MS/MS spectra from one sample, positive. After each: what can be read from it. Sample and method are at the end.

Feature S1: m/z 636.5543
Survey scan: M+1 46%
109.100; 86 (C8H13+) / 121.094; 88 / 121.102; 225 / 123.115; 133 / 147.121; 59
191.181; 60 (C14H23+) / 203.185; 55 / 245.226; 183 (C18H29+) / 337.277; 648 / 338.314; 268
339.289; 768 (C21H39O3+) / 340.289; 257 / 601.515; 1000 (C39H69O4+ loss of H2O + NH3) / 602.516; 97
Annotation?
Ion formula C39H74NO5+; adduct and structure open. Likely class: Glycerolipids. Confidence 1.00. It comes off at 310 s. Energy setting: 20.

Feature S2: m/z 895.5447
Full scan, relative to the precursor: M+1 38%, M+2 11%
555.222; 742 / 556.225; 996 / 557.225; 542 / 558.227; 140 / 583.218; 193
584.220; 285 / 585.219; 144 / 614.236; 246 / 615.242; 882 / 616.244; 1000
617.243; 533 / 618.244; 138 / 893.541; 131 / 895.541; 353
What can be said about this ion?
No annotation. It comes off at 317 s. Energy setting: 20.

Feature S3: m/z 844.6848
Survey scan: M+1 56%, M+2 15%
262.255; 201 (C18H32N+) / 280.262; 211 (C18H34NO+) / 298.276; 91 (C18H36NO2+) / 384.381; 65 (C24H50NO2+) / 646.611; 126 (C42H80NO3+ loss of C6H14O7)
647.618; 75 (C46H79O+ loss of C2H15NO9) / 659.587; 74 (C39H79O7+ loss of C9H15NO3) / 664.624; 778 (C42H82NO4+ loss of C6H12O6) / 665.624; 445 (C46H81O2+ loss of C2H13NO8) / 665.648; 147 (C43H85O4+ loss of C5H9NO6)
666.641; 64 (C42H84NO4+ loss of C6H10O6) / 682.633; 1000 (C42H84NO5+ loss of C6H10O5) / 683.634; 525 (C46H83O3+ loss of C2H11NO7) / 684.639; 106
Which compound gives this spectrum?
Likely formula C48H93NO10 ([M+H]+, ion C48H94NO10+). Likely class: Sphingolipids. Confidence 0.95. It comes off at 318 s. Energy setting: 20.

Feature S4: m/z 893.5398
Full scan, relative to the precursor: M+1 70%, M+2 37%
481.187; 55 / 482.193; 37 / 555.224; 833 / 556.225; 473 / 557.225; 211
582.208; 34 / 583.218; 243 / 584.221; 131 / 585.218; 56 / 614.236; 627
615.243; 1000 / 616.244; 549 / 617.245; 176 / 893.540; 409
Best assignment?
Unassigned. It comes off at 319 s. Energy setting: 20.

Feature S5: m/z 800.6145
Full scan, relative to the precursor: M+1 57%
263.250; 15 / 397.368; 12 / 659.599; 1000 (C43H79O4+ loss of C2H8NO4P) / 659.706; 16 / 660.573; 151
660.598; 480 / 661.584; 32 / 661.615; 88 (C43H81O4+ loss of C2H6NO4P) / 673.599; 16 / 800.603; 48
Annotation?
Fragments are those of a phosphatidylethanolamine. Mass fits PE 40:2, C45H86NO8P, as [M+H]+. It comes off at 332 s. Energy setting: 20.

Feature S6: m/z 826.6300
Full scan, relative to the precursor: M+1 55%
123.119; 22 / 184.070; 35 / 263.237; 15 / 337.281; 28 / 350.351; 16
648.631; 49 (C42H82NO3+ loss of C5H7O5P) / 666.641; 18 / 685.544; 15 / 685.609; 1000 / 686.609; 389 (C44H80NO4+ loss of C3H9O4P)
686.631; 170 / 687.594; 36 / 687.618; 137 / 826.626; 71 (C47H89NO8P+ (precursor))
Annotation?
phosphatidylethanolamine; PE 42:3; C47H88NO8P; [M+H]+. Sum composition; the individual chains are not resolved. It comes off at 332 s. Energy setting: 20.

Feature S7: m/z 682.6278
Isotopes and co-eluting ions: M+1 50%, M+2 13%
245.227; 69 (C18H29+) / 262.252; 439 (C18H32N+) / 263.235; 51 (C18H31O+) / 263.256; 88 / 280.262; 404 (C18H34NO+)
281.264; 74 / 298.274; 191 (C18H36NO2+) / 384.387; 57 (C24H50NO2+) / 646.609; 196 (C42H80NO3+ loss of 2 H2O) / 647.601; 83 (C42H79O4+ loss of H2O + NH3)
664.618; 1000 (C42H82NO4+ loss of H2O) / 665.619; 498 / 666.630; 105 / 682.627; 407 (C42H84NO5+ (precursor))
Identity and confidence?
Likely formula C42H83NO5 ([M+H]+, ion C42H84NO5+). Likely class: Sphingolipids. Confidence 0.98. It comes off at 341 s. Energy setting: 20.

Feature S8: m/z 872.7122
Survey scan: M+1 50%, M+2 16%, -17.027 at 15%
262.255; 122 (C18H32N+) / 280.263; 177 (C18H34NO+) / 298.276; 107 (C18H36NO2+) / 533.257; 107 / 593.262; 130
593.285; 250 / 594.272; 96 / 675.651; 75 / 687.629; 174 / 692.647; 816
693.647; 439 / 710.659; 1000 / 711.662; 460 / 712.675; 79
What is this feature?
Likely formula C50H97NO10 ([M+H]+, ion C50H98NO10+). Likely class: Sphingolipids. Confidence 0.95. It comes off at 345 s. Energy setting: 20.

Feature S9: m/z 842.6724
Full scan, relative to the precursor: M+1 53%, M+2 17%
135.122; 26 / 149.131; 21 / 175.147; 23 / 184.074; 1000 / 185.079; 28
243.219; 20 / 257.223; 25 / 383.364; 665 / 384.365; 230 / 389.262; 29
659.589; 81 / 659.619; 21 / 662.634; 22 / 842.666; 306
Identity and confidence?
Not annotated. It comes off at 350 s. Energy setting: 20.

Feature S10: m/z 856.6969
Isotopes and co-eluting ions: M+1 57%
135.118; 48 (C10H15+) / 147.118; 69 (C11H15+) / 149.133; 28 (C11H17+) / 161.132; 59 (C12H17+) / 184.072; 55
203.179; 32 (C15H23+) / 215.175; 26 / 243.209; 47 (C18H27+) / 389.261; 26 / 397.380; 1000 (C29H49+)
398.385; 321 / 399.389; 36 / 407.277; 35 / 425.284; 22 (C31H37O+)
What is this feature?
Lipid *OCC1OC(OC2CCC3(C)C(=CCC4C3CCC3(C)C(C(C)CCC(CC)C(C)C)CCC43)C2)C(O)C(O)C1O with * = one 18:2 acyl chain (C53H90O7, [M+NH4]+), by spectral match. It comes off at 357 s. Energy setting: 20.

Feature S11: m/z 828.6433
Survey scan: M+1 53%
109.101; 29 / 121.102; 23 / 255.209; 53 (C19H27+) / 255.224; 30 / 263.231; 18
297.258; 24 / 306.274; 32 / 311.265; 26 / 395.364; 156 (C29H47+) / 401.285; 21
687.624; 1000 / 688.627; 507 (C44H82NO4+ loss of C3H9O4P) / 689.628; 122 / 828.642; 56 (C47H91NO8P+ (precursor))
Which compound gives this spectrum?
PE 42:2, C47H90NO8P, [M+H]+; phosphatidylethanolamine by its class-specific fragments. Only the total of carbons and double bonds is known. It comes off at 362 s. Energy setting: 20.

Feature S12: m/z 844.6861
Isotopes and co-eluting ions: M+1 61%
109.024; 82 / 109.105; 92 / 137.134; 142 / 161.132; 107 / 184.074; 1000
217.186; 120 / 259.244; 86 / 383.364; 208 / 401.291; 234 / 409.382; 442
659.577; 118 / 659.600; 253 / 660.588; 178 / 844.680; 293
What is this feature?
No confident match or formula. It comes off at 363 s. Energy setting: 20.

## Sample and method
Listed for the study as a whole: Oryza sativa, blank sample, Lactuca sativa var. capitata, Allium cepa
MS platform: Waters Xevo G2 Q-Tof
Sample: tissue: leaf, stem; growth med: soil (promix and vermiculite); organism: Lactuca sativa var. crispa
Dataset: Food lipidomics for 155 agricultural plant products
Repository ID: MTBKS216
